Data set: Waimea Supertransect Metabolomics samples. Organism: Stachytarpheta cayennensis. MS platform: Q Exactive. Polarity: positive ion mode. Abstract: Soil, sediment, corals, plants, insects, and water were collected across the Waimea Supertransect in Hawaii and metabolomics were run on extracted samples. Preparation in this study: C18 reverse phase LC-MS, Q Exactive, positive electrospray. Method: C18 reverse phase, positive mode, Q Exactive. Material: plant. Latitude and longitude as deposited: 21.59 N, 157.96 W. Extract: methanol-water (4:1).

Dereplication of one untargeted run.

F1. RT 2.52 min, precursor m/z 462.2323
strong (>30%): 201.1270 [C14H17O+] 219.1377 [C14H19O2+] 247.1325 [C15H19O3+]
medium (5-30%): 217.1221 [C14H17O2+] 265.1429 [C15H21O4+]
weak (<5%): 81.0338 85.0290 97.0293 159.0811 159.1152 172.0874 173.0963 [C12H13O+] 173.1324 175.1114 186.1041 187.1122 229.1212 282.0965 397.7033 409.1837
-> Likely formula C21H32O10 ([M+NH4]+, ion C21H36NO10+).

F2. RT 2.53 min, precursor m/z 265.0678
strong (>30%): 215.0311 247.0573 [C11H12NaO5+ (H2O lost)]
medium (5-30%): 201.1270 217.1222 219.1376 229.0469 247.1311 265.0678 [C11H14NaO6+ (precursor)]
weak (<5%): 98.9758 144.9810 145.0263 145.1014 153.9320 158.9965 170.9960 173.0962 173.1326 186.1037 219.0630 229.1224
-> Likely formula C11H14O6 ([M+Na]+, ion C11H14NaO6+).
Ranked candidates for C11H14O6 [M+Na]+: COC(=O)C1=COC(O)C2C(C)=CC(O)C12O 0.08; COC(=O)C1=COC(O)C2C(CO)=CCC12O (in silico) 0.04; none of these 0.88

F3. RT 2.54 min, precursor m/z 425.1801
strong (>30%): 203.1064 [C13H15O2+] 217.1222 [C14H17O2+] 245.1169 [C15H17O3+] 263.1273 [C15H19O4+]
medium (5-30%): 85.0290 [C4H5O2+] 90.9770 97.0287 [C5H5O2+] 127.0388 [C6H7O3+] 171.1167 [C13H15+] 175.1119 [C12H15O+] 187.1116 [C13H15O+] 189.1287 199.1119 [C14H15O+] 201.1268 [C14H17O+] 202.0989 205.1229 [C13H17O2+] 220.9345 227.1070 [C15H15O2+] 229.1222 [C15H17O2+] 230.0929 233.1173 [C14H17O3+] 235.1334 [C14H19O3+] 291.1224 [C16H19O5+] 407.1683
weak (<5%): 81.0340 88.0894 101.8728 151.8756 159.1166 161.0968 [C11H13O+] 173.0959 185.0970 186.1038 213.1233 347.4226 425.1807 [C21H29O9+ (precursor)]
-> The ion is C21H29O9+.

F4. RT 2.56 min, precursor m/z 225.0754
strong (>30%): 165.0545 [C9H9O3+ (C2H4O2 lost)] 193.0494 [C10H9O4+ (CH4O lost)]
medium (5-30%): 81.0704 [C6H9+] 91.0547 [C7H7+] 109.0650 [C7H9O+] 119.0493 [C8H7O+] 121.0649 [C8H9O+] 137.0596 [C8H9O2+ (C3H4O3 lost)] 147.0439 [C9H7O2+ (C2H6O3 lost)] 175.0388 [C10H7O3+ (CH6O2 lost)] 207.0650 [C11H11O4+ (H2O lost)]
weak (<5%): 79.0547 95.0494 123.0441 [C7H7O2+] 149.0595 150.0312 179.0702 189.0544 209.0443 211.0599 225.0752 [C11H13O5+ (precursor)]
-> The ion is C11H13O5+.

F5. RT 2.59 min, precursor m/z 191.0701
strong (>30%): 159.0439 [C10H7O2+ (CH4O lost)] 191.0701 [C11H11O3+ (precursor)]
medium (5-30%): 103.0545 [C8H7+ (C3H4O3 lost)] 119.0856 [C9H11+ (C2O3 lost)] 131.0491 [C9H7O+ (C2H4O2 lost)]
weak (<5%): 77.0391 [C6H5+] 79.0547 [C6H7+] 91.0546 [C7H7+] 95.0495 [C6H7O+ (C5H4O2 lost)] 117.0699 [C9H9+ (C2H2O3 lost)] 132.0570 135.0802 [C9H11O+ (C2O2 lost)] 149.0596 [C9H9O2+ (C2H2O lost)] 163.0752 [C10H11O2+ (CO lost)]
-> Level 3: related to the [M+H-H2O]+ ion of Sinapyl alcohol, COc1cc(C=CCO)cc(OC)c1O, with -H2 (-2.0157 Da). Ion formula C11H11O3+. The link is tentative.

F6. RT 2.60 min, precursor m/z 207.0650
strong (>30%): 147.0439 [C9H7O2+ (C2H4O2 lost)] 175.0388 [C10H7O3+ (CH4O lost)] 207.0650 [C11H11O4+ (precursor)]
medium (5-30%): 91.0546 [C7H7+] 119.0493 [C8H7O+ (C3H4O3 lost)] 179.0701 [C10H11O3+ (CO lost)] 189.0543 [C11H9O3+ (H2O lost)] 193.0494 [C10H9O4+ (CH2 lost)]
weak (<5%): 79.0547 95.0493 105.0697 107.0856 115.0540 119.0857 129.0336 131.0488 135.0804 [C9H11O+ (C2O3 lost)] 148.0520 151.0753 [C9H11O2+ (C2O2 lost)] 161.0600 165.0546 [C9H9O3+ (C2H2O lost)] 192.0417
-> The ion is C11H11O4+.

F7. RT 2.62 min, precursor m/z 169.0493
strong (>30%): 141.0545 [C7H9O3+ (CO lost)] 169.0494 [C8H9O4+ (precursor)]
medium (5-30%): 111.0079 [C5H3O3+ (C3H6O lost)] 126.0312 [C6H6O3+•]
weak (<5%): 86.9563 98.0367 109.0286
-> Likely formula C8H8O4 ([M+H]+, ion C8H9O4+).
Ranked candidates for C8H8O4 [M+H]+: 2,6-Dimethoxyquinone, COC1=CC(=O)C=C(OC)C1=O 0.30; 2,5-Dimethoxy-1,4-benzoquinone, COC1=CC(=O)C(OC)=CC1=O 0.17; 4,5-dimethoxycyclohexa-3,5-diene-1,2-dione, COC1=CC(=O)C(=O)C=C1OC 0.09; 3,5-dimethoxycyclohexa-3,5-diene-1,2-dione, COC1=CC(=O)C(=O)C(OC)=C1 0.05; none of these 0.39

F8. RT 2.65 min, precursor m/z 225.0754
strong (>30%): 165.0546 [C9H9O3+ (C2H4O2 lost)] 193.0495 [C10H9O4+ (CH4O lost)]
medium (5-30%): 81.0704 [C6H9+] 91.0547 [C7H7+] 109.0650 [C7H9O+] 119.0493 [C8H7O+] 137.0596 [C8H9O2+ (C3H4O3 lost)] 147.0439 [C9H7O2+ (C2H6O3 lost)] 175.0389 [C10H7O3+ (CH6O2 lost)] 207.0650 [C11H11O4+ (H2O lost)]
weak (<5%): 79.0548 95.0496 121.0650 [C8H9O+] 123.0441 [C7H7O2+] 179.0703 189.0545 209.0440 211.0598 225.0759 [C11H13O5+ (precursor)]
-> The ion is C11H13O5+.

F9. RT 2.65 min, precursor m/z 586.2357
strong (>30%): 177.0545 [C10H9O3+] 191.0701 [C11H11O3+] 209.0807 [C11H13O4+]
medium (5-30%): 149.0596 [C9H9O2+] 159.0437 [C10H7O2+] 195.0650 [C10H11O4+]
weak (<5%): 85.0290 97.0287 121.0648 127.0392 131.0494 135.0442 140.0684 145.0504 161.0601 162.1138 163.0610 193.0857 371.1338 450.1804
-> Likely formula C23H36O16 ([M+NH4]+, ion C23H40NO16+). Likely class: Prenol lipids.
Ranked candidates for C23H36O16 [M+NH4]+: COC(=O)C1=COC(OC2OC(COC3OC(CO)C(O)C(O)C3O)C(O)C(O)C2O)C2C(C)(O)CCC12O 0.12; COC(=O)C1=COC(OC2OC(COC3OC(CO)C(O)C(O)C3O)C(O)C(O)C2O)C2C(C)C(O)CC12O 0.06; none of these 0.82

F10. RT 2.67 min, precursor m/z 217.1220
strong (>30%): 171.1167 [C13H15+ (CH2O2 lost)] 174.1038 [C12H14O+•] 189.1272 [C13H17O+ (CO lost)] 199.1116 [C14H15O+ (H2O lost)] 217.1221 [C14H17O2+ (precursor)]
medium (5-30%): 143.0855 [C11H11+ (C3H6O2 lost)] 156.0933 [C12H12+•] 157.1010 [C12H13+ (C2H4O2 lost)] 159.0803 [C11H11O+ (C3H6O lost)] 161.1322 [C12H17+ (C2O2 lost)] 173.0960 [C12H13O+ (C2H4O lost)] 175.1116 [C12H15O+ (C2H2O lost)] 181.1010 [C14H13+ (2 H2O lost)] 184.0882 [C13H12O+•]
weak (<5%): 91.0546 105.0702 119.0856 [C9H11+ (C5H6O2 lost)] 128.0623 129.0701 131.0856 133.1012 141.0699 142.0777 145.1010 147.0802 147.1167 155.0853 159.1163 160.0883 161.0962 166.0774 169.0646 171.0804 187.1116 188.1189 202.0983
-> The ion is C14H17O2+. Possibly formed in the source.

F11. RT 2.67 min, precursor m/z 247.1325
strong (>30%): 143.0855 [C11H11+] 189.1272 [C13H17O+ (C2H2O2 lost)] 211.1116 [C15H15O+ (2 H2O lost)] 217.1221 [C14H17O2+ (CH2O lost)] 247.1325 [C15H19O3+ (precursor)]
medium (5-30%): 105.0702 [C8H9+] 119.0856 [C9H11+] 128.0621 131.0856 [C10H11+] 133.1012 [C10H13+] 145.1011 [C11H13+] 147.0804 [C10H11O+] 156.0933 [C12H12+•] 157.1011 [C12H13+ (C3H6O3 lost)] 159.0803 [C11H11O+ (C4H8O2 lost)] 159.1166 [C12H15+ (C3H4O3 lost)] 161.0960 [C11H13O+ (C4H6O2 lost)] 161.1323 [C12H17+ (C3H2O3 lost)] 171.0804 [C12H11O+ (C3H8O2 lost)] 171.1167 [C13H15+ (C2H4O3 lost)] 173.0961 [C12H13O+ (C3H6O2 lost)] 173.1325 [C13H17+ (C2H2O3 lost)] 174.1038 [C12H14O+•] 175.1116 [C12H15O+ (C3H4O2 lost)] 183.1167 [C14H15+ (CH2O2 + H2O lost)] 185.0961 [C13H13O+ (C2H6O2 lost)] 186.1039 [C13H14O+•] 187.1117 [C13H15O+ (C2H4O2 lost)] 189.0909 [C12H13O2+ (C3H6O lost)] 193.1011 [C15H13+ (3 H2O lost)] 196.0883 199.1116 [C14H15O+ (CH4O2 lost)] 201.1273 [C14H17O+ (CH2O2 lost)] 205.1221 [C13H17O2+ (C2H2O lost)] 229.1220 [C15H17O2+ (H2O lost)]
weak (<5%): 142.0777
-> The ion is C15H19O3+.

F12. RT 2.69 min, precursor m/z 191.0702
strong (>30%): 159.0439 [C10H7O2+ (CH4O lost)] 191.0701 [C11H11O3+ (precursor)]
medium (5-30%): 103.0545 [C8H7+ (C3H4O3 lost)] 119.0856 [C9H11+ (C2O3 lost)] 131.0491 [C9H7O+ (C2H4O2 lost)]
weak (<5%): 77.0391 [C6H5+] 79.0548 [C6H7+] 91.0546 [C7H7+] 95.0495 [C6H7O+ (C5H4O2 lost)] 107.0494 [C7H7O+ (C4H4O2 lost)] 117.0700 [C9H9+ (C2H2O3 lost)] 132.0569 135.0441 [C8H7O2+ (C3H4O lost)] 135.0803 [C9H11O+ (C2O2 lost)] 149.0596 [C9H9O2+ (C2H2O lost)] 163.0388 [C9H7O3+ (C2H4 lost)] 163.0752 [C10H11O2+ (CO lost)]
-> Level 3: related to the [M+H-H2O]+ ion of Sinapyl alcohol, COc1cc(C=CCO)cc(OC)c1O, with -H2 (-2.0157 Da). Ion formula C11H11O3+. The link is tentative. Co-elutes with F9, which gives this ion as a fragment: possibly formed in the source.

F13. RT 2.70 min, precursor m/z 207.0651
strong (>30%): 147.0439 [C9H7O2+ (C2H4O2 lost)] 175.0388 [C10H7O3+ (CH4O lost)] 207.0650 [C11H11O4+ (precursor)]
medium (5-30%): 91.0547 [C7H7+] 119.0493 [C8H7O+ (C3H4O3 lost)] 179.0702 [C10H11O3+ (CO lost)] 189.0544 [C11H9O3+ (H2O lost)] 193.0495 [C10H9O4+ (CH2 lost)]
weak (<5%): 79.0547 95.0495 105.0701 107.0855 119.0855 129.0335 135.0802 [C9H11O+ (C2O3 lost)] 145.0281 148.0518 151.0754 [C9H11O2+ (C2O2 lost)] 161.1319 165.0544 [C9H9O3+ (C2H2O lost)] 177.0542 192.0411
-> The ion is C11H11O4+.

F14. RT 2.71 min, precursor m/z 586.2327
strong (>30%): 209.0807 [C11H13O4+]
medium (5-30%): 85.0289 [C4H5O2+] 140.0682 145.0495 [C6H9O4+] 149.0596 [C9H9O2+] 177.0545 [C10H9O3+] 191.0701 [C11H11O3+] 195.0652 [C10H11O4+]
weak (<5%): 91.0393 [C3H7O3+] 97.0287 [C5H5O2+] 121.0647 127.0388 [C6H7O3+] 135.0440 159.0438 163.0602 [C6H11O5+] 227.0910
-> Likely formula C23H36O16 ([M+NH4]+, ion C23H40NO16+). Likely class: Prenol lipids.
Ranked candidates for C23H36O16 [M+NH4]+: COC(=O)C1=COC(OC2OC(COC3OC(CO)C(O)C(O)C3O)C(O)C(O)C2O)C2C(C)(O)CCC12O 0.12; COC(=O)C1=COC(OC2OC(COC3OC(CO)C(O)C(O)C3O)C(O)C(O)C2O)C2C(C)C(O)CC12O 0.06; none of these 0.82

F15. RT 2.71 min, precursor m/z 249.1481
strong (>30%): 105.0701 [C8H9+] 119.0857 [C9H11+] 145.1011 [C11H13+] 147.1167 [C11H15+] 173.1324 [C13H17+ (C2H4O3 lost)] 175.1117 [C12H15O+ (C3H6O2 lost)] 219.1376 [C14H19O2+ (CH2O lost)] 231.1376 [C15H19O2+ (H2O lost)] 249.1481 [C15H21O3+ (precursor)]
medium (5-30%): 81.0705 [C6H9+] 107.0856 [C8H11+] 109.0649 [C7H9O+] 121.1013 [C9H13+] 131.0858 [C10H11+] 133.1012 [C10H13+] 143.0858 [C11H11+] 147.0804 [C10H11O+] 149.0960 [C10H13O+] 157.1011 [C12H13+ (C3H8O3 lost)] 159.1168 [C12H15+ (C3H6O3 lost)] 161.0959 [C11H13O+ (C4H8O2 lost)] 161.1322 [C12H17+ (C3H4O3 lost)] 163.1119 [C11H15O+ (C4H6O2 lost)] 171.1165 [C13H15+ (C2H6O3 lost)] 175.1480 [C13H19+ (C2H2O3 lost)] 185.1328 [C14H17+ (CH2O2 + H2O lost)] 189.1272 [C13H17O+ (C2H4O2 lost)] 191.1426 [C13H19O+ (C2H2O2 lost)] 193.1224 [C12H17O2+ (C3H4O lost)] 199.0366 201.1276 [C14H17O+ (CH4O2 lost)] 203.1436 [C14H19O+ (CH2O2 lost)] 213.1272 [C15H17O+ (2 H2O lost)] 221.1534 [C14H21O2+ (CO lost)] 231.0627 231.1014
-> The ion is C15H21O3+.

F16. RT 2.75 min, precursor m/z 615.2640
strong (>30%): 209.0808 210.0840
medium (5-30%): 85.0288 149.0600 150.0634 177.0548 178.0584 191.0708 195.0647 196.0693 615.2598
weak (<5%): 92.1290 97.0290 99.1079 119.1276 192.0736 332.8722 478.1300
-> No annotation.

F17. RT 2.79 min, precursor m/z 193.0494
strong (>30%): 137.0596 [C8H9O2+ (C2O2 lost)] 165.0545 [C9H9O3+ (CO lost)] 193.0494 [C10H9O4+ (precursor)]
medium (5-30%): 81.0704 91.0546 [C7H7+] 109.0650 [C7H9O+ (C3O3 lost)] 119.0492 [C8H7O+ (C2H2O3 lost)] 121.0649 [C8H9O+ (C2O3 lost)] 123.0441 [C7H7O2+ (C3H2O2 lost)] 147.0439 [C9H7O2+ (CH2O2 lost)] 175.0388 [C10H7O3+ (H2O lost)]
weak (<5%): 79.0548 95.0495 105.0702 107.0495 133.0648 150.0322 161.0603
-> The ion is C10H9O4+. Possibly formed in the source.

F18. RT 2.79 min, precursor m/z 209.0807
strong (>30%): 149.0594 [C9H9O2+ (C2H4O2 lost)] 177.0542 [C10H9O3+ (CH4O lost)] 195.0648 [C10H11O4+ (CH2 lost)]
medium (5-30%): 107.0493 [C7H7O+] 121.0648 [C8H9O+ (C3H4O3 lost)] 131.0490 [C9H7O+ (C2H6O3 lost)] 133.0646 [C9H9O+ (C2H4O3 lost)] 134.0360 135.0438 [C8H7O2+ (C3H6O2 lost)] 159.0437 [C10H7O2+ (CH6O2 lost)] 191.0699 [C11H11O3+ (H2O lost)] 209.0804 [C11H13O4+ (precursor)]
weak (<5%): 77.0389 79.0546 91.0546 93.0702 95.0495 103.0544 105.0701 [C8H9+] 139.0386 148.0515
-> The ion is C11H13O4+. Possibly formed in the source.
